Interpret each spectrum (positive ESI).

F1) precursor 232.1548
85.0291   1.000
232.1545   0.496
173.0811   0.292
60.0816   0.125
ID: Composition C11H22NO4+; not identified further. Likely class: Fatty Acyls. Retention 1.6 min.

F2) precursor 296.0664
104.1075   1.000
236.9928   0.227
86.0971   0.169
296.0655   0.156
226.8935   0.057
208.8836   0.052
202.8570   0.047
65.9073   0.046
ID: Main product ions: 236.9928 C5H11KO6P+, 104.1075 C5H14NO+, 86.0971 C5H12N+. [M+K]+ of C8H20NO6P: Glycero-3-phosphocholine, C[N+](C)(C)CCOP(=O)([O-])OCC(O)CO, or an isomer much like it. Likely class: Glycerophospholipids. Retention 1.6 min.
Chance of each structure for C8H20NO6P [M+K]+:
  0.47 Glycero-3-phosphocholine, C[N+](C)(C)CCOP(=O)([O-])OCC(O)CO
  0.53 none of these

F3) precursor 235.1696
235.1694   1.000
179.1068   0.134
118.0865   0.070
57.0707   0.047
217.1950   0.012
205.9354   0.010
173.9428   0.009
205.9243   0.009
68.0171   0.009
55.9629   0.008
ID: Composition C15H23O2+; not identified further. Retention 2.0 min.

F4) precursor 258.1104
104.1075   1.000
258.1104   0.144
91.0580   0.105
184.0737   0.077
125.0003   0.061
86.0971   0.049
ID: Level 2: Glycero-3-phosphocholine | C8H20NO6P | [M+H]+ | C[N+](C)(C)CCOP(=O)([O-])OCC(O)CO. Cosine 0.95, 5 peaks. Retention 2.0 min.

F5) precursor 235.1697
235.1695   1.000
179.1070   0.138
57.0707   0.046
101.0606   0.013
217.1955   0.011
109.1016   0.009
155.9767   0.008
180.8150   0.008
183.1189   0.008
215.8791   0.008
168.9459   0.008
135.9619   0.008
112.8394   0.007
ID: Fragments: 179.1070 C11H15O2+, 57.0707 C4H9+. C15H23O2+; most likely C15H22O2 as [M+H]+. No structure assigned. Retention 3.5 min.
Chance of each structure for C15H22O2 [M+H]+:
  0.36 3,5-Ditert-butyl-4-hydroxybenzaldehyde, CC(C)(C)c1cc(C=O)cc(C(C)(C)C)c1O
  0.07 3,5-Di-tert-butylsalicylaldehyde, CC(C)(C)c1cc(C=O)c(O)c(C(C)(C)C)c1
  0.57 none of these

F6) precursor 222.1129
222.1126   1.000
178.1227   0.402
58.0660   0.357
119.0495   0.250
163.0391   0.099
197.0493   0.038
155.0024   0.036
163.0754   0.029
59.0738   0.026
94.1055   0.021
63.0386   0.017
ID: Assigned ions: 178.1227 C11H16NO+, 58.0660 C3H8N+. Composition C12H16NO3+; not identified further. Retention 4.4 min.
Chance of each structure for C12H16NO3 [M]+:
  0.09 C[N+](C)(C)CC(=O)c1ccc(C(=O)O)cc1 (in silico)
  0.07 C[N+](C)(C)C(C(=O)O)C(=O)c1ccccc1 (in silico)
  0.84 none of these

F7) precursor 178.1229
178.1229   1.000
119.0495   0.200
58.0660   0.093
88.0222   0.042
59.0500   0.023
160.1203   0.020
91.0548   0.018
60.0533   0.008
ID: Composition C11H16NO+; not identified further. Retention 4.7 min.
Chance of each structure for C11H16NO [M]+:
  0.17 (3-formylphenyl)methyl-trimethylazanium, C[N+](C)(C)Cc1cccc(C=O)c1
  0.17 (2-formylphenyl)methyl-trimethylazanium, C[N+](C)(C)Cc1ccccc1C=O
  0.16 trimethyl(phenacyl)azanium, C[N+](C)(C)CC(=O)c1ccccc1
  0.04 (4-formylphenyl)methyl-trimethylazanium, C[N+](C)(C)Cc1ccc(C=O)cc1
  0.46 none of these

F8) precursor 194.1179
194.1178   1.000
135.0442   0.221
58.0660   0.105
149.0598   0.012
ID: Fragment formulas: 149.0598 C9H9O2+, 135.0442 C8H7O2+, 58.0660 C3H8N+. C11H16NO2+; most likely C11H15NO2 as [M+H]+. No structure assigned. Retention 5.0 min.
Chance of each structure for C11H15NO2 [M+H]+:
  0.27 1,3-Benzodioxolylbutanamine, CCC(N)Cc1ccc2c(c1)OCO2
  0.07 3-[[ethyl(methyl)amino]methyl]benzoic acid, CCN(C)Cc1cccc(C(=O)O)c1
  0.03 4-[[ethyl(methyl)amino]methyl]benzoic acid, CCN(C)Cc1ccc(C(=O)O)cc1
  0.03 CNC(C)Cc1cccc(C(=O)O)c1 (in silico)
  0.60 none of these

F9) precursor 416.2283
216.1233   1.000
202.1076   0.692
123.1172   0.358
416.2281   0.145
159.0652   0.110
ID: Fragment formulas: 216.1233 C10H18NO4+, 202.1076 C9H16NO4+, 123.1172 C9H15+. C20H34NO8+; most likely C20H33NO8 as [M+H]+. No structure assigned. Retention 5.2 min.

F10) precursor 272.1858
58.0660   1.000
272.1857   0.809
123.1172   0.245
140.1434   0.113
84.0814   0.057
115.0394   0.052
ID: Fragments: 123.1172 C9H15+, 58.0660 C3H8N+. C14H26NO4+; most likely C14H25NO4 as [M+H]+. No structure assigned. Likely class: Fatty Acyls. Retention 5.2 min.
Chance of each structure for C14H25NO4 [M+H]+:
  0.25 COC(=O)CCC(=O)OC1CC(C)(C)NC(C)(C)C1
  0.23 CC1(C)CC(OC(=O)CCCC(=O)O)CC(C)(C)N1
  0.04 CC(CC(=O)OC1CC(C)(C)NC(C)(C)C1)C(=O)O
  0.48 none of these

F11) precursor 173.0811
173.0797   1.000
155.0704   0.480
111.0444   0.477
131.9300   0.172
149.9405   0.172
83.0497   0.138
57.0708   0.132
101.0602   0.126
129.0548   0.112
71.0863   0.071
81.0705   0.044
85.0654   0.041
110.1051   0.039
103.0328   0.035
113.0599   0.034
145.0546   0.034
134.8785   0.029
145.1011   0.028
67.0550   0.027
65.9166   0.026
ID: Composition C8H13O4+; not identified further. Retention 5.4 min.

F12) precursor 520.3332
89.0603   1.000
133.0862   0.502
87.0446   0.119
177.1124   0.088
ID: C22H46O12, seen as [M+NH4]+; assigned to undecaethylene glycol, OCCOCCOCCOCCOCCOCCOCCOCCOCCOCCOCCO. Retention 5.5 min.
Chance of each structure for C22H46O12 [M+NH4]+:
  0.95 undecaethylene glycol, OCCOCCOCCOCCOCCOCCOCCOCCOCCOCCOCCO
  0.05 none of these

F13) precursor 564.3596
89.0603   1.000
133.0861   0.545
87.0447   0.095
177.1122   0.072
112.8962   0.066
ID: C24H50O13, seen as [M+NH4]+; assigned to dodecaethylene glycol, OCCOCCOCCOCCOCCOCCOCCOCCOCCOCCOCCOCCO. Likely class: Organooxygen compounds. Retention 5.7 min.
Chance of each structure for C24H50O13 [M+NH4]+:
  0.95 dodecaethylene glycol, OCCOCCOCCOCCOCCOCCOCCOCCOCCOCCOCCOCCO
  0.05 none of these

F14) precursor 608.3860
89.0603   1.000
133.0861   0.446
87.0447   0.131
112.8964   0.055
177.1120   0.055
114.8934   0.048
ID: C26H54O14, seen as [M+NH4]+; assigned to HO-PEG13-OH, OCCOCCOCCOCCOCCOCCOCCOCCOCCOCCOCCOCCOCCO. Retention 5.8 min.
Chance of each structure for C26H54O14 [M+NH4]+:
  0.95 HO-PEG13-OH, OCCOCCOCCOCCOCCOCCOCCOCCOCCOCCOCCOCCOCCO
  0.05 none of these

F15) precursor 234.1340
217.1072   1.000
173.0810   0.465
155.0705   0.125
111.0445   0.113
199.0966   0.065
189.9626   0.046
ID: Fragments: 217.1072 C10H17O5+, 173.0810 C8H13O4+. Composition C10H20NO5+; not identified further. Retention 6.0 min.

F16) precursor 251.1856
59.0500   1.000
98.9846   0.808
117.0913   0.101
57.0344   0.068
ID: Main product ions: 117.0913 C6H13O2+, 59.0500 C3H7O+, 57.0344 C3H5O+. C12H27O5+; most likely C12H26O5 as [M+H]+. No structure assigned. Retention 6.4 min.
Chance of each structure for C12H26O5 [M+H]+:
  0.46 Tetrapropylene glycol, CC(O)COC(C)COC(C)COC(C)CO
  0.10 3-[3-[3-(3-hydroxypropoxy)propoxy]propoxy]propan-1-ol, OCCCOCCCOCCCOCCCO
  0.06 CC(O)COCC(C)OC(C)COCC(C)O
  0.06 CC(O)COC(C)COCC(C)OCC(C)O
  0.06 1-[2-[2-(2-hydroxypropoxy)propoxy]propoxy]propan-2-ol, CC(O)COCC(C)OCC(C)OCC(C)O
  0.26 none of these

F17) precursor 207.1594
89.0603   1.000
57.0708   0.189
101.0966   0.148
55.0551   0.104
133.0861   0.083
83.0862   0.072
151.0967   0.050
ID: Fragment formulas: 101.0966 C6H13O+, 89.0603 C4H9O2+, 57.0708 C4H9+, 55.0551 C4H7+. C10H22O4, seen as [M+H]+; assigned to Triethylene glycol monobutyl ether, CCCCOCCOCCOCCO. Retention 7.0 min.
Chance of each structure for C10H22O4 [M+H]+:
  0.91 Triethylene glycol monobutyl ether, CCCCOCCOCCOCCO
  0.09 none of these

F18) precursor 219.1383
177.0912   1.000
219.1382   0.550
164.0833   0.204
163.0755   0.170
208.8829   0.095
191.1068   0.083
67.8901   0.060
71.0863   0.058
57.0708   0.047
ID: Composition C14H19O2+; not identified further. Retention 7.1 min.

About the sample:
Species named by the depositors: Bathymodiolus antarcticus|1684310
Instrument: Q Exactive
Preparation in this study: Gill filament tissue extracts analysed by UPLC-MS/MS on a Q Exactive.
Material: gill filament
Title: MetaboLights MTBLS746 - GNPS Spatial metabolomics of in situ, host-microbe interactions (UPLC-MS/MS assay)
Keywords: GNPS Metabolomics MetaboLights
MassIVE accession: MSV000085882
